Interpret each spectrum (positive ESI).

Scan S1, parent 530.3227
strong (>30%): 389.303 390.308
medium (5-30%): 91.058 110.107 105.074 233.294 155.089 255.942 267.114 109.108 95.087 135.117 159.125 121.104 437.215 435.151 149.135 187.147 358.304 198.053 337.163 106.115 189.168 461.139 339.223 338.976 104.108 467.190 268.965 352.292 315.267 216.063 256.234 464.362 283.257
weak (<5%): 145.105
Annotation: Fragments are those of a lysophosphatidylethanolamine. Mass fits LPE 22:4, C27H48NO7P, as [M+H]+. Elutes at 6.8 min.
Peak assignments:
389.303 C25H41O3+ loss of C2H8NO4P
315.267 C22H35O+
216.063 C5H15NO6P+
187.147 C14H19+
135.117 C10H15+

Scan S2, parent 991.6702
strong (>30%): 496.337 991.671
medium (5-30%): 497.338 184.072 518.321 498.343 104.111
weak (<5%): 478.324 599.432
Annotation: Ion formula C48H101N2O14P2+; adduct and structure open. Likely class: Glycerophospholipids. Estimated probability 0.98. Elutes at 6.7 min.

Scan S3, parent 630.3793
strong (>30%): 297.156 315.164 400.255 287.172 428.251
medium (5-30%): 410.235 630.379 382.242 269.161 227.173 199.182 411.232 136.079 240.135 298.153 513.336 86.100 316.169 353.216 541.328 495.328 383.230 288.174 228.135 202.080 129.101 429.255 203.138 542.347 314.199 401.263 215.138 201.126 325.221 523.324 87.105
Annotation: Ion C28H52N7O9+, likely [M+H]+ of C28H51N7O9; structure open. Estimated probability 0.94. Elutes at 3.5 min.
Peak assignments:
630.379 C28H52N7O9+ (precursor)
541.328 C25H45N6O7+ loss of C3H7NO2
523.324 C25H43N6O6+ loss of C3H9NO3
513.336 C24H45N6O6+ loss of C4H7NO3
428.251 C19H34N5O6+
314.199 C17H24N5O+
298.153 C17H20N3O2+
240.135 C11H18N3O3+
215.138 C10H19N2O3+
203.138 C9H19N2O3+
201.126 C14H17O+

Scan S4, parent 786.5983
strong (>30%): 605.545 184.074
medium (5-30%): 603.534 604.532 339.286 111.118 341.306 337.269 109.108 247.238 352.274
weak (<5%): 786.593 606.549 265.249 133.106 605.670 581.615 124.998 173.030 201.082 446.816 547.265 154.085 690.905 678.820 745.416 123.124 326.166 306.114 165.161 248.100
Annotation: PC 36:2, C44H84NO8P, [M+H]+; phosphatidylcholine by its class-specific fragments. Elutes at 6.3 min.
Peak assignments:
786.593 C44H85NO8P+ (precursor)
604.532 C38H70NO4+ loss of C6H15O4P
603.534 C39H71O4+ loss of C5H14NO4P
341.306 C21H41O3+
339.286 C21H39O3+
124.998 C2H6O4P+
111.118 C8H15+

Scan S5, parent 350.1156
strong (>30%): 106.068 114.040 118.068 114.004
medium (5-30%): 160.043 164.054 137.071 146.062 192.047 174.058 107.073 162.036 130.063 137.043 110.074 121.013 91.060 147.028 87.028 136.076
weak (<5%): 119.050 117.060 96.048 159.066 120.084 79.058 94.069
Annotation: Ampicillin, CC1(C)SC2C(NC(=O)C(N)c3ccccc3)C(=O)N2C1C(=O)O or a close isomer (C16H19N3O4S, [M+H]+). Estimated probability 0.97. Elutes at 3.0 min.
Peak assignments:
192.047 C10H10NOS+ loss of C6H10N2O3
174.058 C7H12NO2S+ loss of C9H8N2O2
162.036 C9H8NS+ loss of C7H12N2O4
160.043 C6H10NO2S+ loss of C10H10N2O2
159.066 C7H11O4+ loss of C9H9N3S
146.062 C6H12NOS+
137.071 C7H9N2O+
136.076 C8H10NO+
118.068 C5H12NS+
106.068 C4H12NS+
Chance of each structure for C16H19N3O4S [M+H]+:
Ampicillin, CC1(C)SC2C(NC(=O)C(N)c3ccccc3)C(=O)N2C1C(=O)O, p=0.97
none of these, p=0.03

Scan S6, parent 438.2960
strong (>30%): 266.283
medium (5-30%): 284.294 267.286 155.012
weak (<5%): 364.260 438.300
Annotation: C21H44NO6P, seen as [M+H]+: LPE O-16:1. The chain is known only by its carbons and double bonds. Compound class: ether lysophosphatidylethanolamine. Elutes at 6.9 min.
Peak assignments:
438.300 C21H45NO6P+ (precursor)
364.260 C18H39NO4P+ loss of C3H6O2
284.294 C18H38NO+ loss of C3H7O5P
266.283 C18H36N+ loss of C3H9O6P

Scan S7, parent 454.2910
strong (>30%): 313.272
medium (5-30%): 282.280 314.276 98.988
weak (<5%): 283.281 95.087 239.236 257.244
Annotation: Fragments are those of a lysophosphatidylethanolamine. Mass fits LPE 16:0, C21H44NO7P, as [M+H]+. Elutes at 6.7 min.
Peak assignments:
313.272 C19H37O3+ loss of C2H8NO4P
282.280 C18H36NO+ loss of C3H9O6P

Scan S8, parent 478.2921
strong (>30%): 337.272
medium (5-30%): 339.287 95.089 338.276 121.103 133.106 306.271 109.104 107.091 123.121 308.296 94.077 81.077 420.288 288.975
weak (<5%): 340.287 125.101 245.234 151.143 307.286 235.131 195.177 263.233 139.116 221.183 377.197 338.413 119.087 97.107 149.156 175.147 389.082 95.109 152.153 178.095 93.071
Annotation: [M+H]+ of LPE 18:2, C23H44NO7P (rule-based lipid annotation). The chain is known only by its carbons and double bonds. Elutes at 6.3 min.
Peak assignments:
420.288 C21H43NO5P+ loss of C2H2O2
339.287 C21H39O3+ loss of C2H6NO4P
337.272 C21H37O3+ loss of C2H8NO4P
308.296 C20H38NO+ loss of C3H7O6P
235.131 C14H19O3+

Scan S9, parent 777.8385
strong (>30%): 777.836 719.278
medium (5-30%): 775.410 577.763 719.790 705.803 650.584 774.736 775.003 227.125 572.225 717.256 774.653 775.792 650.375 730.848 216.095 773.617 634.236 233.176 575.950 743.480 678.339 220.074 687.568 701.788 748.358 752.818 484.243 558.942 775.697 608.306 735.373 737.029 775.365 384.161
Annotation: No confident match or formula. Elutes at 3.3 min.

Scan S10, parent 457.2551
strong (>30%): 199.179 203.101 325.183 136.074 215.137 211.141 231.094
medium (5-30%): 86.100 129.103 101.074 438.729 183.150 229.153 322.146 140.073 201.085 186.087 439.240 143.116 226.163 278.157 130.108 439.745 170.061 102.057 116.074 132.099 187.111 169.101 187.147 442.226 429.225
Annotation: Not annotated. Elutes at 3.1 min.

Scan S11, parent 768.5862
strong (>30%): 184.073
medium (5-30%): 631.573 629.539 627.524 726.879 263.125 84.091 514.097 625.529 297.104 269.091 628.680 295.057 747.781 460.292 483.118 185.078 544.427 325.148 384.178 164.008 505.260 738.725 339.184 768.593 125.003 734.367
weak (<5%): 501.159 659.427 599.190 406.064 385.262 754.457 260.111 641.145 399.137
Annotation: Lipid: PC O-36:4 (C44H82NO7P, [M+H]+). Elutes at 6.5 min.
Peak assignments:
768.593 C44H83NO7P+ (precursor)
625.529 C38H74O4P+ loss of C6H9NO3
269.091 C13H18O4P+
263.125 C15H19O4+

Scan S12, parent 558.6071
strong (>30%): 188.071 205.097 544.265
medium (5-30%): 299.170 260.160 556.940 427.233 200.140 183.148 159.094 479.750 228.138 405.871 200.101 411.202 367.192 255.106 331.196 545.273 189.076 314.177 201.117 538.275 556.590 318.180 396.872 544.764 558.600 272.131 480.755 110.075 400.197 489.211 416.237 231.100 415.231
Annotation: Unassigned. Elutes at 3.3 min.

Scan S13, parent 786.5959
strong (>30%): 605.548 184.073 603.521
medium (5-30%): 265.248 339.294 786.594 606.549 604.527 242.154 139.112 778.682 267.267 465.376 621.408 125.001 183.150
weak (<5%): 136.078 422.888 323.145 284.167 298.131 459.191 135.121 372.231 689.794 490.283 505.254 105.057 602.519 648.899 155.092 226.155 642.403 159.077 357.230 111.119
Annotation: phosphatidylcholine; PC 36:2; C44H84NO8P; [M+H]+. Elutes at 5.8 min.
Peak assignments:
786.594 C44H85NO8P+ (precursor)
605.548 C39H73O4+ loss of C5H12NO4P
267.267 C18H35O+
242.154 C16H20NO+
226.155 C9H25NO3P+
139.112 C9H15O+
125.001 C2H6O4P+

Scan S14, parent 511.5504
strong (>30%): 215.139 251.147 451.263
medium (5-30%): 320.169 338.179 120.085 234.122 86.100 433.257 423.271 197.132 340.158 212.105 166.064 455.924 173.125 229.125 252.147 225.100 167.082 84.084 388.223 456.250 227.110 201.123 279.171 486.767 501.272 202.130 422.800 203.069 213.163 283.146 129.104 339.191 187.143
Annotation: Unassigned. Elutes at 3.5 min.

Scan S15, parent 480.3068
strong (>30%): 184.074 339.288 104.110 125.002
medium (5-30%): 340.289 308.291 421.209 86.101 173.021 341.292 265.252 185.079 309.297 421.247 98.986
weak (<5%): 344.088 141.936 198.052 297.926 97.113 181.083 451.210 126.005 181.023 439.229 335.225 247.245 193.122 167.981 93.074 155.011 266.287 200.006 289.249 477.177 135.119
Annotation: Ion formula C23H47NO7P+; adduct and structure open. Likely class: Glycerophospholipids. Estimated probability 1.00. Elutes at 6.9 min.
Peak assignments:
339.288 C21H39O3+ loss of C2H8NO4P
308.291 C20H38NO+ loss of C3H9O6P
265.252 C18H33O+
198.052 C5H13NO5P+
193.122 C12H17O2+

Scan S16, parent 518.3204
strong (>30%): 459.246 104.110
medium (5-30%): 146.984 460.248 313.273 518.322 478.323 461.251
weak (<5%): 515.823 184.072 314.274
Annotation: [M+Na]+ of LPC 16:0, C24H50NO7P. Estimated probability 0.94. Elutes at 6.7 min.
Peak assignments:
518.322 C24H50NNaO7P+ (precursor)
459.246 C21H41NaO7P+ loss of C3H9N
313.273 C19H37O3+
146.984 C4H4O4P+

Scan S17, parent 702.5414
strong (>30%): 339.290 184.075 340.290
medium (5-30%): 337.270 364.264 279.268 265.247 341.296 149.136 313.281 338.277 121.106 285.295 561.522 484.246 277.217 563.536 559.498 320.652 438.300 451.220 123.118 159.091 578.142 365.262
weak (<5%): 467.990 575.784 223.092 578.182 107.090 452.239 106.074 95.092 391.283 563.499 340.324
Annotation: Ion formula C39H77NO7P+; adduct and structure open. Likely class: Glycerophospholipids. Estimated probability 0.98. Elutes at 6.8 min.
Peak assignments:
563.536 C37H71O3+ loss of C2H6NO4P
563.499 C36H67O4+ loss of C3H10NO3P
561.522 C37H69O3+ loss of C2H8NO4P
438.300 C21H45NO6P+
364.264 C25H34NO+
339.290 C21H39O3+
337.270 C21H37O3+
279.268 C19H35O+
277.217 C18H29O2+
123.118 C9H15+

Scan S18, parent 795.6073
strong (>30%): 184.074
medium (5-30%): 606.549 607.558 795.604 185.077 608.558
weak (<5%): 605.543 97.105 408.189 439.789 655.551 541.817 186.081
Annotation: No annotation. Elutes at 6.8 min.

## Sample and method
Species: Homo sapiens
Instrument: maXis
Study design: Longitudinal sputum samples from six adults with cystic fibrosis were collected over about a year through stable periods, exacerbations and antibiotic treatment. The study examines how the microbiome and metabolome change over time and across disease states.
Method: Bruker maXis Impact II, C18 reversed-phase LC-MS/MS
Clinical group: cystic fibrosis
Material: sputum
Extract: ethyl acetate and methanol
Project: Longitudinal CF Sputum Samples
Tags: Cystic Fibrosis
Repository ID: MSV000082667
